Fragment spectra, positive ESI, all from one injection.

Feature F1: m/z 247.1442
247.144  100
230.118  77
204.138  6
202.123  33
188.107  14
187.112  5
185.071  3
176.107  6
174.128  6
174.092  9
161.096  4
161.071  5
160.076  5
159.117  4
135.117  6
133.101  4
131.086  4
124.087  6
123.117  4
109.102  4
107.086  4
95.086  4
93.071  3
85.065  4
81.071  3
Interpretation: Ion formula probably C14H19N2O2+. (p = 0.82). Retention time: 5.1 min.
Fragment ions: 81.071: C6H9+; 85.065: C5H9O+; 93.071: C7H9+; 95.086: C7H11+; 107.086: C8H11+; 109.102: C8H13+; 123.117: C9H15+; 131.086: C10H11+; 135.117: C10H15+; 159.117: C12H15+ (C2H4N2O2 lost); 160.076: C10H10NO+ (C4H9NO lost); 161.071: C9H9N2O+ (C5H10O lost); 174.092: C11H12NO+ (C3H7NO lost); 174.128: C12H16N+ (C2H3NO2 lost); 176.107: C11H14NO+ (C3H5NO lost); 185.071: C11H9N2O+ (C3H10O lost); 187.112: C13H15O+ (CH4N2O lost); 188.107: C12H14NO+ (C2H5NO lost); 202.123: C13H16NO+ (CH3NO lost); 204.138: C13H18NO+ (HNCO lost); 230.118: C14H16NO2+ (NH3 lost); 247.144: C14H19N2O2+ (precursor)

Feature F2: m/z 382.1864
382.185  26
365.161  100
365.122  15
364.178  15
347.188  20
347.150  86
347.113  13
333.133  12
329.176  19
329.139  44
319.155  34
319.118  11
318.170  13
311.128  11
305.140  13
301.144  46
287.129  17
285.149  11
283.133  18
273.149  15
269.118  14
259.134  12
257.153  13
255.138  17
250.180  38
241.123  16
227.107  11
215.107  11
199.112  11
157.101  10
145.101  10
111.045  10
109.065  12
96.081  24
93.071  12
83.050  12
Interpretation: Composition C19H28NO7+; not identified further. (p = 1.00). Retention time: 5.0 min.
Fragment ions: 83.050: C5H7O+; 93.071: C7H9+; 109.065: C7H9O+; 111.045: C6H7O2+; 157.101: C12H13+; 199.112: C14H15O+; 215.107: C14H15O2+; 241.123: C16H17O2+; 250.180: C15H24NO2+; 255.138: C17H19O2+; 259.134: C16H19O3+; 269.118: C17H17O3+; 273.149: C17H21O3+; 283.133: C18H19O3+ (CH9NO4 lost); 285.149: C18H21O3+ (CH7NO4 lost); 287.129: C17H19O4+ (C2H9NO3 lost); 301.144: C18H21O4+ (CH7NO3 lost); 305.140: C17H21O5+ (C2H7NO2 lost); 311.128: C19H19O4+ (H9NO3 lost); 318.170: C18H24NO4+ (CH2O2 + H2O lost); 319.118: C17H19O6+ (C2H9NO lost); 319.155: C18H23O5+ (CH5NO2 lost); 329.139: C19H21O5+ (2 H2O + NH3 lost); 347.150: C19H23O6+ (H2O + NH3 lost); 364.178: C19H26NO6+ (H2O lost); 365.161: C19H25O7+ (NH3 lost); 382.185: C19H28NO7+ (precursor)

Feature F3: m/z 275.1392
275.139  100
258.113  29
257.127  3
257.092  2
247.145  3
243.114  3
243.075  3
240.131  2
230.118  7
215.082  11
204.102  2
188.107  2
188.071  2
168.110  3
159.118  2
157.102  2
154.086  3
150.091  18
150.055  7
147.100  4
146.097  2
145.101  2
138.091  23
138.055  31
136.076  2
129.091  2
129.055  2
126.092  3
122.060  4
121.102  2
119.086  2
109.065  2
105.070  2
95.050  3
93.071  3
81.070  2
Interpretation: Composition C15H19N2O3+; not identified further. (p = 0.99). Retention time: 5.1 min.
Fragment ions: 81.070: C6H9+; 93.071: C7H9+; 95.050: C6H7O+; 105.070: C8H9+; 109.065: C7H9O+; 119.086: C9H11+; 121.102: C9H13+; 122.060: C7H8NO+; 126.092: C7H12NO+; 129.055: C6H9O3+; 129.091: C7H13O2+; 136.076: C8H10NO+; 138.055: C7H8NO2+; 138.091: C8H12NO+; 146.097: C10H12N+; 150.055: C8H8NO2+; 150.091: C9H12NO+; 154.086: C8H12NO2+; 157.102: C12H13+; 159.118: C12H15+; 188.071: C11H10NO2+ (C4H9NO lost); 188.107: C12H14NO+ (C3H5NO2 lost); 204.102: C12H14NO2+ (C3H5NO lost); 215.082: C12H11N2O2+ (C3H8O lost); 230.118: C14H16NO2+ (CH3NO lost); 243.114: C14H15N2O2+ (CH4O lost); 247.145: C14H19N2O2+ (CO lost); 258.113: C15H16NO3+ (NH3 lost); 275.139: C15H19N2O3+ (precursor)

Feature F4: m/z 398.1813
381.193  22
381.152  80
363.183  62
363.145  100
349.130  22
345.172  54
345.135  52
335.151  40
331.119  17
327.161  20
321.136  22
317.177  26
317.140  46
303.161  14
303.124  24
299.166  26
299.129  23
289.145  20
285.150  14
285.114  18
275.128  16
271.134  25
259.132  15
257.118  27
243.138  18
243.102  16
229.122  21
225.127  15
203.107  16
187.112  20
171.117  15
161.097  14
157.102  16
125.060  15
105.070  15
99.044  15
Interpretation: Ion C19H28NO8+, likely [M+NH4]+ of C19H24O8; structure open. (p = 0.97). Retention time: 5.1 min.
Fragment ions: 99.044: C5H7O2+; 105.070: C8H9+; 125.060: C7H9O2+; 157.102: C12H13+; 161.097: C11H13O+; 171.117: C13H15+; 187.112: C13H15O+; 203.107: C13H15O2+; 229.122: C15H17O2+; 257.118: C16H17O3+; 271.134: C17H19O3+; 275.128: C16H19O4+; 285.114: C17H17O4+; 285.150: C18H21O3+; 289.145: C17H21O4+; 299.129: C18H19O4+ (CH9NO4 lost); 303.124: C17H19O5+ (C2H9NO3 lost); 303.161: C18H23O4+ (CH5NO4 lost); 317.140: C18H21O5+ (CH7NO3 lost); 331.119: C18H19O6+ (CH9NO2 lost); 335.151: C18H23O6+ (CH5NO2 lost); 345.135: C19H21O6+ (2 H2O + NH3 lost); 349.130: C18H21O7+ (CH7NO lost); 363.145: C19H23O7+ (H2O + NH3 lost)

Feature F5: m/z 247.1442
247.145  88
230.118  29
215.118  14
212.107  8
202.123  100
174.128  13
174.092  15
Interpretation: Composition C14H19N2O2+; not identified further. (p = 1.00). Retention time: 4.9 min.
Fragment ions: 174.092: C11H12NO+ (C3H7NO lost); 174.128: C12H16N+ (C2H3NO2 lost); 202.123: C13H16NO+ (CH3NO lost); 212.107: C14H14NO+ (H2O + NH3 lost); 215.118: C13H15N2O+ (CH4O lost); 230.118: C14H16NO2+ (NH3 lost); 247.145: C14H19N2O2+ (precursor)

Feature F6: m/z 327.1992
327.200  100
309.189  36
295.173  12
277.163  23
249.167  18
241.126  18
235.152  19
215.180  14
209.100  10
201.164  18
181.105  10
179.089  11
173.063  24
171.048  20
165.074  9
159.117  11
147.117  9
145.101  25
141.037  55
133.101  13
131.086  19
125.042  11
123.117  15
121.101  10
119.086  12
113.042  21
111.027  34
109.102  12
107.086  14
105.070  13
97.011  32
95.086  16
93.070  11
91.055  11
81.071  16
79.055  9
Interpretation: Composition C18H31O3S+; not identified further. (p = 0.95). Retention time: 5.2 min.
Fragment ions: 79.055: C6H7+; 81.071: C6H9+; 91.055: C7H7+; 93.070: C7H9+; 95.086: C7H11+; 97.011: C5H5S+; 105.070: C8H9+; 107.086: C8H11+; 109.102: C8H13+; 111.027: C6H7S+; 113.042: C6H9S+; 119.086: C9H11+; 121.101: C9H13+; 123.117: C9H15+; 125.042: C7H9S+; 131.086: C10H11+; 141.037: C7H9OS+; 147.117: C11H15+; 159.117: C12H15+; 165.074: C10H13S+; 171.048: C8H11O2S+; 173.063: C8H13O2S+; 179.089: C11H15S+; 181.105: C11H17S+; 201.164: C15H21+; 209.100: C12H17OS+; 215.180: C16H23+; 235.152: C15H23S+ (C3H8O3 lost); 241.126: C13H21O2S+ (C5H10O lost); 249.167: C16H25S+ (C2H6O3 lost); 277.163: C17H25OS+ (CH6O2 lost); 295.173: C17H27O2S+ (CH4O lost); 309.189: C18H29O2S+ (H2O lost); 327.200: C18H31O3S+ (precursor)

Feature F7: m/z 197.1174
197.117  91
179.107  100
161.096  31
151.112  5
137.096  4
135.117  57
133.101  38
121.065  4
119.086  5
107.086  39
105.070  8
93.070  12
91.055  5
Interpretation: Neutral formula C11H16O3 ([M+H]+); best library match Loliolide, SMILES CC1(C)CC(O)CC2(C)OC(=O)C=C12. Retention time: 4.9 min.
Fragment ions: 91.055: C7H7+; 93.070: C7H9+; 105.070: C8H9+ (C3H8O3 lost); 107.086: C8H11+ (C3H6O3 lost); 119.086: C9H11+ (C2H6O3 lost); 121.065: C8H9O+ (C3H8O2 lost); 135.117: C10H15+ (CH2O3 lost); 137.096: C9H13O+ (C2H4O2 lost); 151.112: C10H15O+ (CH2O2 lost); 161.096: C11H13O+ (2 H2O lost); 179.107: C11H15O2+ (H2O lost); 197.117: C11H17O3+ (precursor)

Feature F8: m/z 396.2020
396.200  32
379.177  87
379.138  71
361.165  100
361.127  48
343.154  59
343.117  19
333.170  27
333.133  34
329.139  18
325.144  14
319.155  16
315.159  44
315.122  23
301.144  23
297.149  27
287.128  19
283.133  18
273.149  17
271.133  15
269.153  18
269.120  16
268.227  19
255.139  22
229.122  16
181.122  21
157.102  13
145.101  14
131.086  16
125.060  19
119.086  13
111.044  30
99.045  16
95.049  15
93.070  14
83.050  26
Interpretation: Ion C20H30NO7+, likely [M+NH4]+ of C20H26O7; structure open. (p = 0.94). Retention time: 5.2 min.
Fragment ions: 83.050: C5H7O+; 93.070: C7H9+; 95.049: C6H7O+; 99.045: C5H7O2+; 111.044: C6H7O2+; 119.086: C9H11+; 125.060: C7H9O2+; 131.086: C10H11+; 157.102: C12H13+; 181.122: C11H17O2+; 229.122: C15H17O2+; 255.139: C17H19O2+; 271.133: C17H19O3+; 273.149: C17H21O3+; 283.133: C18H19O3+; 297.149: C19H21O3+ (CH9NO4 lost); 301.144: C18H21O4+ (C2H9NO3 lost); 319.155: C18H23O5+ (C2H7NO2 lost); 325.144: C20H21O4+ (H9NO3 lost); 329.139: C19H21O5+ (CH9NO2 lost); 343.154: C20H23O5+ (2 H2O + NH3 lost); 361.165: C20H25O6+ (H2O + NH3 lost); 379.177: C20H27O7+ (NH3 lost); 396.200: C20H30NO7+ (precursor)

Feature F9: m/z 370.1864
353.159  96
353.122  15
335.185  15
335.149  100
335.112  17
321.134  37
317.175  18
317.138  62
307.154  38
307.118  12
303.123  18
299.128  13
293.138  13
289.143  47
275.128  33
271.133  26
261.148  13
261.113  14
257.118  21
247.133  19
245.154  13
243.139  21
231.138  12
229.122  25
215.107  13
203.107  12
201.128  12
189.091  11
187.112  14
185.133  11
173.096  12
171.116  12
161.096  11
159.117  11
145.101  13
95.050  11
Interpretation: Ion C18H28NO7+, likely [M+NH4]+ of C18H24O7; structure open. (p = 0.94). Retention time: 5.1 min.
Fragment ions: 95.050: C6H7O+; 159.117: C12H15+; 161.096: C11H13O+; 173.096: C12H13O+; 185.133: C14H17+; 187.112: C13H15O+; 189.091: C12H13O2+; 201.128: C14H17O+; 203.107: C13H15O2+; 229.122: C15H17O2+; 231.138: C15H19O2+; 243.139: C16H19O2+; 245.154: C16H21O2+; 247.133: C15H19O3+; 257.118: C16H17O3+; 261.113: C15H17O4+; 271.133: C17H19O3+ (CH9NO4 lost); 293.138: C16H21O5+ (C2H7NO2 lost); 299.128: C18H19O4+ (H9NO3 lost); 303.123: C17H19O5+ (CH9NO2 lost); 307.118: C16H19O6+ (C2H9NO lost); 307.154: C17H23O5+ (CH5NO2 lost); 321.134: C17H21O6+ (CH7NO lost); 335.149: C18H23O6+ (H2O + NH3 lost)

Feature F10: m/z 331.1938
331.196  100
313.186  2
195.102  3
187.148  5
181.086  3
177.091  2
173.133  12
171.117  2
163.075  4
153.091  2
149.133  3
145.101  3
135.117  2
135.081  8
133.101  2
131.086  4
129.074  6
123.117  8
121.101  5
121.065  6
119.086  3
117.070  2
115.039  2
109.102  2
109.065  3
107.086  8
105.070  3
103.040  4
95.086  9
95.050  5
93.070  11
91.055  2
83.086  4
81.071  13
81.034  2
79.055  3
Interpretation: Level 4: C17H30O4S | [M+H]+. Retention time: 5.0 min.
Fragment ions: 79.055: C6H7+; 81.034: C5H5O+; 81.071: C6H9+; 83.086: C6H11+; 91.055: C7H7+; 93.070: C7H9+; 95.050: C6H7O+; 95.086: C7H11+; 103.040: C4H7O3+; 105.070: C8H9+; 107.086: C8H11+; 109.065: C7H9O+; 109.102: C8H13+; 115.039: C5H7O3+; 117.070: C9H9+; 119.086: C9H11+; 121.065: C8H9O+; 121.101: C9H13+; 123.117: C9H15+; 129.074: C7H13S+; 131.086: C10H11+; 135.081: C9H11O+; 135.117: C10H15+; 149.133: C11H17+; 153.091: C9H13O2+; 163.075: C10H11O2+; 171.117: C13H15+; 173.133: C13H17+; 177.091: C11H13O2+; 181.086: C10H13O3+; 187.148: C14H19+; 195.102: C11H15O3+; 331.196: C17H31O4S+ (precursor)

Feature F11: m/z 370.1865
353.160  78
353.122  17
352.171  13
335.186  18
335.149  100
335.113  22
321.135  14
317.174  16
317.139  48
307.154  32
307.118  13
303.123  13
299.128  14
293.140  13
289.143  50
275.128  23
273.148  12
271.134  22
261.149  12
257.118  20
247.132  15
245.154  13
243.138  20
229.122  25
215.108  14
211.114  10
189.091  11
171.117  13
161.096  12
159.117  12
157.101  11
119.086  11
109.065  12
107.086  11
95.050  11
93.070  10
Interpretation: Ion C18H28NO7+, likely [M+NH4]+ of C18H24O7; structure open. (p = 0.97). Retention time: 5.0 min.
Fragment ions: 93.070: C7H9+; 95.050: C6H7O+; 107.086: C8H11+; 109.065: C7H9O+; 119.086: C9H11+; 157.101: C12H13+; 159.117: C12H15+; 161.096: C11H13O+; 171.117: C13H15+; 189.091: C12H13O2+; 211.114: C15H15O+; 229.122: C15H17O2+; 245.154: C16H21O2+; 257.118: C16H17O3+; 261.149: C16H21O3+; 271.134: C17H19O3+ (CH9NO4 lost); 275.128: C16H19O4+ (C2H9NO3 lost); 293.140: C16H21O5+ (C2H7NO2 lost); 299.128: C18H19O4+ (H9NO3 lost); 303.123: C17H19O5+ (CH9NO2 lost); 307.118: C16H19O6+ (C2H9NO lost); 307.154: C17H23O5+ (CH5NO2 lost); 317.139: C18H21O5+ (2 H2O + NH3 lost); 321.135: C17H21O6+ (CH7NO lost); 335.149: C18H23O6+ (H2O + NH3 lost); 353.160: C18H25O7+ (NH3 lost)

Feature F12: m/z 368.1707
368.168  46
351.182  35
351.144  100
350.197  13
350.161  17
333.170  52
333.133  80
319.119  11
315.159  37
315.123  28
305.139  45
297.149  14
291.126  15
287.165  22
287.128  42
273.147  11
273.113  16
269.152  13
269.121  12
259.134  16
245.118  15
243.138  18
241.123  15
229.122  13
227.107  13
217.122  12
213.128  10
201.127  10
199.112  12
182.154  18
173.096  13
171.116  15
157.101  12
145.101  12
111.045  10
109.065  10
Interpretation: Ion C18H26NO7+, likely [M+NH4]+ of C18H22O7; structure open. (p = 0.96). Retention time: 5.1 min.
Fragment ions: 109.065: C7H9O+; 111.045: C6H7O2+; 157.101: C12H13+; 173.096: C12H13O+; 182.154: C11H20NO+; 199.112: C14H15O+; 201.127: C14H17O+; 213.128: C15H17O+; 217.122: C14H17O2+; 227.107: C15H15O2+; 229.122: C15H17O2+; 241.123: C16H17O2+; 243.138: C16H19O2+; 245.118: C15H17O3+; 259.134: C16H19O3+; 273.113: C16H17O4+ (C2H9NO3 lost); 287.128: C17H19O4+ (CH7NO3 lost); 305.139: C17H21O5+ (CH5NO2 lost); 315.123: C18H19O5+ (2 H2O + NH3 lost); 319.119: C17H19O6+ (CH7NO lost); 350.161: C18H24NO6+ (H2O lost); 351.144: C18H23O7+ (NH3 lost); 368.168: C18H26NO7+ (precursor)

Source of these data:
Source given for the study: environmental samples
MS platform: Q Exactive
Study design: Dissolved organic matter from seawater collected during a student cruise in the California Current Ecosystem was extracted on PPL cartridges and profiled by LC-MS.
Sample metadata: extract: solid-phase extraction, PPL cartridge; setting: California Current Ecosystem, open ocean; material: seawater dissolved organic matter
Study: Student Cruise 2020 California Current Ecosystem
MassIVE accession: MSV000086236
